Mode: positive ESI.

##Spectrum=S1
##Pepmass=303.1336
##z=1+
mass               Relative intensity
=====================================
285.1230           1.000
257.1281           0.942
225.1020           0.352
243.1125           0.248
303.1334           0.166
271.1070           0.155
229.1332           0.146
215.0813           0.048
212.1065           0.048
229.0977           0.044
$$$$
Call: Likely formula C16H18N2O4 ([M+H]+, ion C16H19N2O4+). Estimated probability 0.95. RT 218 s.
Chance of each structure for C16H18N2O4 [M+H]+: C=CC1=C(C)C(=CC2=C(C)C(CCC(=O)O)C(=O)N2)NC1=O 38% | C=CC1=C(C)C(=O)NC1=CC1=C(C)C(CCC(=O)O)C(=O)N1 35% | other 27%
Assigned peaks: m/z 212.1065 C14H14NO+ loss of C2H5NO3 | m/z 215.0813 C12H11N2O2+ loss of C4H8O2 | m/z 225.1020 C14H13N2O+ loss of C2H6O3 | m/z 229.0977 C13H13N2O2+ loss of C3H6O2 | m/z 229.1332 C14H17N2O+ loss of C2H2O3 | m/z 243.1125 C14H15N2O2+ loss of C2H4O2 | m/z 257.1281 C15H17N2O2+ loss of CH2O2 | m/z 271.1070 C15H15N2O3+ loss of CH4O | m/z 285.1230 C16H17N2O3+ loss of H2O | m/z 303.1334 precursor

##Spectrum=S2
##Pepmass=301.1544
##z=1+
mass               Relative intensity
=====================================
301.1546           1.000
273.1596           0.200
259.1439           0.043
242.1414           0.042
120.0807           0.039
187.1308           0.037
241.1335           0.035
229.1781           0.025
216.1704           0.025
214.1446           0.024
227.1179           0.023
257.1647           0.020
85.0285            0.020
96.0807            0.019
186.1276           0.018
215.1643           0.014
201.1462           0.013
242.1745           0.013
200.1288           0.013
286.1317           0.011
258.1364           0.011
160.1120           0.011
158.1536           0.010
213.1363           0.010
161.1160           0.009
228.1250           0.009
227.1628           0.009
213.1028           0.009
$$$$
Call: The ion is C17H21N2O3+. Estimated probability 0.98. RT 223 s.
Chance of each structure for C17H20N2O3 [M+H]+: C=CC1=C(C)C(=O)NC1=Cc1[nH]c(C)c(CCC(=O)O)c1C 14% | other 86%
Assigned peaks: m/z 85.0285 C4H5O2+ | m/z 96.0807 C6H10N+ | m/z 120.0807 C8H10N+ | m/z 160.1120 C11H14N+ | m/z 186.1276 C13H16N+ | m/z 213.1028 C13H13N2O+ loss of C4H8O2 | m/z 227.1179 C14H15N2O+ loss of C3H6O2 | m/z 241.1335 C15H17N2O+ loss of C2H4O2 | m/z 242.1414 C15H18N2O+• | m/z 257.1647 C16H21N2O+ loss of CO2 | m/z 259.1439 C15H19N2O2+ loss of C2H2O | m/z 273.1596 C16H21N2O2+ loss of CO | m/z 301.1546 precursor

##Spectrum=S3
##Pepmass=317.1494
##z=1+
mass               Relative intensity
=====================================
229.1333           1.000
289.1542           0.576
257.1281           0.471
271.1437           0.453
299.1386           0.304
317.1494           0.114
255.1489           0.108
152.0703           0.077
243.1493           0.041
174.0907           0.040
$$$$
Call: Likely formula C17H20N2O4 ([M+H]+, ion C17H21N2O4+). Class: Tetrapyrroles and derivatives. Estimated probability 0.86. RT 218 s.
Chance of each structure for C17H20N2O4 [M+H]+: CCC1=C(C)C(=O)NC1=Cc1[nH]c(C=O)c(CCC(=O)O)c1C (in silico) 11% | CCC1=C(C)C(=Cc2[nH]c(C=O)c(CCC(=O)O)c2C)NC1=O (in silico) 5% | other 84%
Assigned peaks: m/z 152.0703 C8H10NO2+ | m/z 174.0907 C11H12NO+ | m/z 229.1333 C14H17N2O+ loss of C3H4O3 | m/z 243.1493 C15H19N2O+ loss of C2H2O3 | m/z 255.1489 C16H19N2O+ loss of CH2O3 | m/z 257.1281 C15H17N2O2+ loss of C2H4O2 | m/z 271.1437 C16H19N2O2+ loss of CH2O2 | m/z 289.1542 C16H21N2O3+ loss of CO | m/z 299.1386 C17H19N2O3+ loss of H2O | m/z 317.1494 precursor

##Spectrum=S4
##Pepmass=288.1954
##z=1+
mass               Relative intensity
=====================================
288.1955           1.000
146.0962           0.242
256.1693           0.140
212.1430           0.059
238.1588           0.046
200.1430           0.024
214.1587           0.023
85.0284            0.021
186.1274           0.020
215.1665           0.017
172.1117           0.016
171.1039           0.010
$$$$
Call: The ion is C18H26NO2+. Estimated probability 0.99. RT 219 s.
Assigned peaks: m/z 85.0284 C4H5O2+ | m/z 146.0962 C10H12N+ | m/z 172.1117 C12H14N+ | m/z 186.1274 C13H16N+ | m/z 200.1430 C14H18N+ loss of C4H8O2 | m/z 212.1430 C15H18N+ loss of C3H8O2 | m/z 214.1587 C15H20N+ loss of C3H6O2 | m/z 238.1588 C17H20N+ loss of CH6O2 | m/z 256.1693 C17H22NO+ loss of CH4O | m/z 288.1955 precursor

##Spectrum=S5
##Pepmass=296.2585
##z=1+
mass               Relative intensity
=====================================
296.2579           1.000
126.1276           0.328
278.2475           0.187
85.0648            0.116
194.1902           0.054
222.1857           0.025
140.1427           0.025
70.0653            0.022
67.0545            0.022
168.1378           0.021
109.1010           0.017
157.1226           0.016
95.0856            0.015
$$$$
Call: The ion is C18H34NO2+. Estimated probability 1.00. RT 231 s.
Assigned peaks: m/z 67.0545 C5H7+ | m/z 70.0653 C4H8N+ | m/z 85.0648 C5H9O+ | m/z 95.0856 C7H11+ | m/z 109.1010 C8H13+ | m/z 126.1276 C8H16N+ | m/z 140.1427 C9H18N+ | m/z 157.1226 C9H17O2+ | m/z 168.1378 C10H18NO+ | m/z 194.1902 C13H24N+ | m/z 222.1857 C14H24NO+ loss of C4H10O | m/z 278.2475 C18H32NO+ loss of H2O | m/z 296.2579 precursor

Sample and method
Source given for the study: environmental samples
MS platform: Q Exactive
Sample: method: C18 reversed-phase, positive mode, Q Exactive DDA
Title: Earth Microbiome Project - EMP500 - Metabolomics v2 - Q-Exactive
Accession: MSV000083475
